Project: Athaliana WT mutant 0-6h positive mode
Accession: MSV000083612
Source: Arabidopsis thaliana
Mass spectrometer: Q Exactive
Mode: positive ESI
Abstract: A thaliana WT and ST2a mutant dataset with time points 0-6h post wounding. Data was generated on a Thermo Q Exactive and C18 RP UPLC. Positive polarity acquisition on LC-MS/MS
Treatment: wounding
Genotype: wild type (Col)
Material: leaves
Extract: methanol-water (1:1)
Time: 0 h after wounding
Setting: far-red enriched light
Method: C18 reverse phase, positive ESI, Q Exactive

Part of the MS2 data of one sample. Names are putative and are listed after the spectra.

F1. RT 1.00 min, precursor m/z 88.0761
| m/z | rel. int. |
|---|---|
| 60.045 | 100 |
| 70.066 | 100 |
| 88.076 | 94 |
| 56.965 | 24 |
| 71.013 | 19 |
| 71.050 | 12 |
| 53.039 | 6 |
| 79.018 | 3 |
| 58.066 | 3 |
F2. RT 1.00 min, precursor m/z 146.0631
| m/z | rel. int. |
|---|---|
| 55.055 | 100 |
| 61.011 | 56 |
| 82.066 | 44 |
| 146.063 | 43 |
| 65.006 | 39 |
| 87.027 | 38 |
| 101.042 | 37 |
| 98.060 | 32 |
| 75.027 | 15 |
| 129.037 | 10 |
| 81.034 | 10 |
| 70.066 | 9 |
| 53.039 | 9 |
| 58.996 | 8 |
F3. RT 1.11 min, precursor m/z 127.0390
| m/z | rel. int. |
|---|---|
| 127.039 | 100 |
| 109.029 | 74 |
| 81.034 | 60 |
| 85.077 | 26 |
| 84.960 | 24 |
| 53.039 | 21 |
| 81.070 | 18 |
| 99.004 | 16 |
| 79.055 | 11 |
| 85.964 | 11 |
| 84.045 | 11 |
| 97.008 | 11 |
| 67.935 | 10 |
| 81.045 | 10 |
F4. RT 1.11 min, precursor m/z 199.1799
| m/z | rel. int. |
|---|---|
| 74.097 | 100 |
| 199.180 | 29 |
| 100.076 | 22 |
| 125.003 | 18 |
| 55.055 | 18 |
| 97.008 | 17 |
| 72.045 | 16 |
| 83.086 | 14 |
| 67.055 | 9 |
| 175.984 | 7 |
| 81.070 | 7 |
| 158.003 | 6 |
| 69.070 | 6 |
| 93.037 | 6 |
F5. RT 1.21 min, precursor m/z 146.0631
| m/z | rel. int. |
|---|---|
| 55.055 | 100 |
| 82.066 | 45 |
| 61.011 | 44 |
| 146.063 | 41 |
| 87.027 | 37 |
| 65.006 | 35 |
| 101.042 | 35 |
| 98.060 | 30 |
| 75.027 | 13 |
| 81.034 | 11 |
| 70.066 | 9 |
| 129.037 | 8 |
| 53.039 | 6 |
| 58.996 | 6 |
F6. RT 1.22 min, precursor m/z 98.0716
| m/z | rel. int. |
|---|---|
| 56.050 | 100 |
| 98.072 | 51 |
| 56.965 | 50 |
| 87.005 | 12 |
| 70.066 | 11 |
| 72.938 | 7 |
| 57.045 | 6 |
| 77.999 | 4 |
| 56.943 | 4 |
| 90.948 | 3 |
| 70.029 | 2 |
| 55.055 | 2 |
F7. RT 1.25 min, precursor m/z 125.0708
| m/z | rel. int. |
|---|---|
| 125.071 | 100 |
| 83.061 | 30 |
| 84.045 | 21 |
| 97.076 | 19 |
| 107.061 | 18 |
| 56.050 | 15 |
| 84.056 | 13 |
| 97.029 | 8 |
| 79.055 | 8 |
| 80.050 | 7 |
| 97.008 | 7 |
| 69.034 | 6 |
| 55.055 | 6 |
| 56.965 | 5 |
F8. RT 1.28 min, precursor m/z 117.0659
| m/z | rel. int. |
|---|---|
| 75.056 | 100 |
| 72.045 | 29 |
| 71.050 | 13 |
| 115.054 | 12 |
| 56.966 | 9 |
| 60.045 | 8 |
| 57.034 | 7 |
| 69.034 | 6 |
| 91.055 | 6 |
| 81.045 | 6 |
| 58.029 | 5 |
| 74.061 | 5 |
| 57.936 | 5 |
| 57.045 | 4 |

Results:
F1 (88.0761): Likely formula C4H9NO ([M+H]+, ion C4H10NO+).
Possible structures for C4H9NO [M+H]+ (probability): N-ethylacetamide, CCNC(C)=O: 0.41; 3-methylazetidin-2-ol, CC1CNC1O: 0.06; 1-methylazetidin-2-ol, CN1CCC1O: 0.06; 2-methylazetidin-2-ol, CC1(O)CCN1: 0.04; none of these: 0.43
F2 (146.0631): Fragment formulas: 82.066 C5H8N+, 65.006 CH5OS+, 61.011 C2H5S+, 55.055 C4H7+. The ion is C6H12NOS+. Class: Sulfoxides. Confidence 1.00.
F3 (127.0390): The ion is C6H7O3+.
F4 (199.1799): Likely formula C11H22N2O ([M+H]+, ion C11H23N2O+).
Possible structures for C11H22N2O [M+H]+ (probability): 3-cyclohexyl-1,1-diethylurea, CCN(CC)C(=O)NC1CCCCC1: 0.25; 3-(cyclopentylmethyl)-1,1-diethylurea, CCN(CC)C(=O)NCC1CCCC1: 0.04; none of these: 0.71
F5 (146.0631): The ion is C6H12NOS+. Class: Sulfoxides. Confidence 1.00.
F6 (98.0716): Assigned ions: 57.045 C2H5N2+, 56.050 C3H6N+. Likely formula C4H7N3 ([M+H]+, ion C4H8N3+). Confidence 0.91.
F7 (125.0708): The ion is C6H9N2O+. Confidence 0.94.
F8 (117.0659): Likely formula C4H8N2O2 ([M+H]+, ion C4H9N2O2+).
Possible structures for C4H8N2O2 [M+H]+ (probability): CC(=O)NNC(C)=O: 0.20; N-Acetylglycinamide, CC(=O)NCC(N)=O: 0.11; N-(formamidomethyl)acetamide, CC(=O)NCNC=O: 0.05; none of these: 0.64
